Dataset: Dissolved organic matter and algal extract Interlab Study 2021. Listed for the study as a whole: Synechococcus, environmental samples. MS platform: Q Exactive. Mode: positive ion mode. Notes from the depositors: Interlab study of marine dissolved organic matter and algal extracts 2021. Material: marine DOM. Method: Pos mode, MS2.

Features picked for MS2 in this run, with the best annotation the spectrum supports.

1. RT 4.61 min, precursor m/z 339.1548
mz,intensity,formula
280.1551,999,C15H22NO4+ (loss of CHNO2)
88.0403,907,C3H6NO2+
339.1555,719,C16H23N2O6+ (precursor)
322.1295,477,C16H20NO6+ (loss of NH3)
95.0864,388,C7H11+
321.1419,363,
307.1294,349,C15H19N2O5+ (loss of CH4O)
262.1085,326,C14H16NO4+ (loss of C2H7NO2)
203.1070,285,C13H15O2+
80.0505,277,C5H6N+
Result: Tentative composition C16H23N2O6+. (p = 0.75)

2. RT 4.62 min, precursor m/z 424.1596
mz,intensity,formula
144.0660,999,
406.1485,922,
407.1350,844,C20H23O9+ (loss of NH3)
361.1315,656,C19H21O7+ (loss of CH5NO2)
405.1645,654,
389.1216,633,
84.0454,615,
227.1074,594,C15H15O2+
95.0501,584,C6H7O+
243.1023,565,C15H15O3+
Result: Ion formula C20H26NO9+; adduct and structure open. (p = 0.99)

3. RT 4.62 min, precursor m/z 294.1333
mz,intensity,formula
294.1343,999,C15H20NO5+ (precursor)
276.1241,537,C15H18NO4+ (loss of H2O)
262.1082,428,C14H16NO4+ (loss of CH4O)
150.0918,207,C9H12NO+
234.1133,206,C13H16NO3+ (loss of C2H4O2)
263.1041,199,
248.1281,189,
258.1134,180,C15H16NO3+ (loss of 2 H2O)
124.0764,163,C7H10NO+
138.0917,163,C8H12NO+
Result: Ion formula C15H20NO5+; adduct and structure open. (p = 1.00)

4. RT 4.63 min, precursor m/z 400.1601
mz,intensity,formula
365.1235,999,C18H21O8+ (loss of H2O + NH3)
117.0552,986,C5H9O3+
337.1290,800,C17H21O7+ (loss of CH5NO2)
319.1189,771,C17H19O6+ (loss of CH7NO3)
400.1545,703,
86.0974,677,
382.1499,627,C18H24NO8+ (loss of H2O)
383.1278,627,
347.1128,619,C18H19O7+ (loss of 2 H2O + NH3)
259.0977,604,C15H15O4+
Result: Ion formula C18H26NO9+; adduct and structure open. (p = 1.00)

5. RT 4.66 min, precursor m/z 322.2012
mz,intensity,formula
120.0814,999,C8H10N+
322.2014,649,C18H28NO4+ (precursor)
180.1024,564,C10H14NO2+
84.0454,237,C4H6NO+
144.0660,90,C6H10NO3+
291.1340,82,
121.0654,81,C8H9O+
163.0758,73,C10H11O2+
306.1340,71,
246.1131,70,
Result: Ion C18H28NO4+, likely [M+H]+ of C18H27NO4; structure open. (p = 0.87)

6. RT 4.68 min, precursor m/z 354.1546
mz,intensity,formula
336.1454,999,C17H22NO6+ (loss of H2O)
294.1709,935,
354.1559,931,C17H24NO7+ (precursor)
337.1329,765,
319.1188,584,C17H19O6+ (loss of H2O + NH3)
231.1018,581,C14H15O3+
322.1299,576,C16H20NO6+ (loss of CH4O)
276.1242,566,C15H18NO4+ (loss of C2H6O3)
189.0914,545,C12H13O2+
291.1243,538,C16H19O5+ (loss of CH5NO2)
Result: Ion formula C17H24NO7+; adduct and structure open. (p = 0.99)

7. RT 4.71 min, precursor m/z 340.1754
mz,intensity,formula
340.1758,999,C17H26NO6+ (precursor)
88.0402,686,C3H6NO2+
280.1550,554,C15H22NO4+ (loss of C2H4O2)
95.0864,343,C7H11+
202.1231,188,C13H16NO+
203.1073,156,C13H15O2+
248.1286,145,C14H18NO3+ (loss of C3H8O3)
322.1291,144,
161.0965,141,C11H13O+
191.1071,140,C12H15O2+
Result: Ion C17H26NO6+, likely [M+H]+ of C17H25NO6; structure open. (p = 0.81)

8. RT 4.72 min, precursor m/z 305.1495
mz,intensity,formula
305.1502,999,C16H21N2O4+ (precursor)
98.0609,450,C5H8NO+
99.0449,263,C5H7O2+
172.1337,235,
245.1286,215,C14H17N2O2+ (loss of C2H4O2)
95.0864,172,C7H11+
140.1074,134,C8H14NO+
273.1237,122,C15H17N2O3+ (loss of CH4O)
115.0397,114,C5H7O3+
287.1371,111,
Result: Ion formula C16H21N2O4+; adduct and structure open. (p = 0.98)

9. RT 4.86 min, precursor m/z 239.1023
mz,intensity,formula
239.1035,999,C11H15N2O4+ (precursor)
161.0715,248,C9H9N2O+ (loss of C2H6O3)
207.0774,209,C10H11N2O3+ (loss of CH4O)
221.0939,159,C11H13N2O3+ (loss of H2O)
179.0824,92,C9H11N2O2+ (loss of C2H4O2)
193.0984,56,C10H13N2O2+ (loss of CH2O2)
184.0246,50,
180.0893,50,C9H12N2O2+•
178.0864,49,C10H12NO2+ (loss of CH3NO2)
208.0977,46,
Result: Ion C11H15N2O4+, likely [M+H]+ of C11H14N2O4; structure open. (p = 0.94).
Structure candidates for C11H14N2O4 [M+H]+, most likely first: 3-[5-(3-methoxy-3-oxopropyl)pyrazin-2-yl]propanoic acid, COC(=O)CCc1cnc(CCC(=O)O)cn1, p=17% | not listed, p=83%

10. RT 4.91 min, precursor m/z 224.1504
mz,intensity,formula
168.0885,999,C6H10N5O+ (loss of C4H8)
224.1501,405,C10H18N5O+ (precursor)
126.0668,126,C5H8N3O+ (loss of C5H10N2)
86.0358,90,
169.0926,37,
165.0550,31,
Result: Ion C10H18N5O+, likely [M+H]+ of C10H17N5O; structure open. (p = 0.96).
Structure candidates for C10H17N5O [M+H]+, most likely first: CC(C)(C)Nc1nc(NC2CC2)nc(=O)[nH]1, p=49% | C=CCOc1nc(N)nc(NC(C)(C)C)n1 (in silico), p=4% | not listed, p=47%

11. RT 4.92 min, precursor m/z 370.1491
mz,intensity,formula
352.1413,999,C17H22NO7+ (loss of H2O)
307.1188,957,C16H19O6+ (loss of CH5NO2)
335.1130,929,C17H19O7+ (loss of H2O + NH3)
353.1197,864,
338.1252,863,C16H20NO7+ (loss of CH4O)
247.0959,790,
201.0917,779,C13H13O2+
292.1198,762,C15H18NO5+ (loss of C2H6O3)
219.1022,734,C13H15O3+
335.1498,732,
Result: Ion formula C17H24NO8+; adduct and structure open. (p = 0.98)

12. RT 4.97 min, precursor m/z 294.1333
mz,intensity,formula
294.1344,999,C15H20NO5+ (precursor)
234.1129,674,C13H16NO3+ (loss of C2H4O2)
59.0503,319,C3H7O+
276.1242,271,C15H18NO4+ (loss of H2O)
263.1032,234,
248.1275,211,
124.0763,203,C7H10NO+
262.1083,193,C14H16NO4+ (loss of CH4O)
190.0865,191,C11H12NO2+
189.0910,180,C12H13O2+
Result: Ion formula C15H20NO5+; adduct and structure open. (p = 1.00)
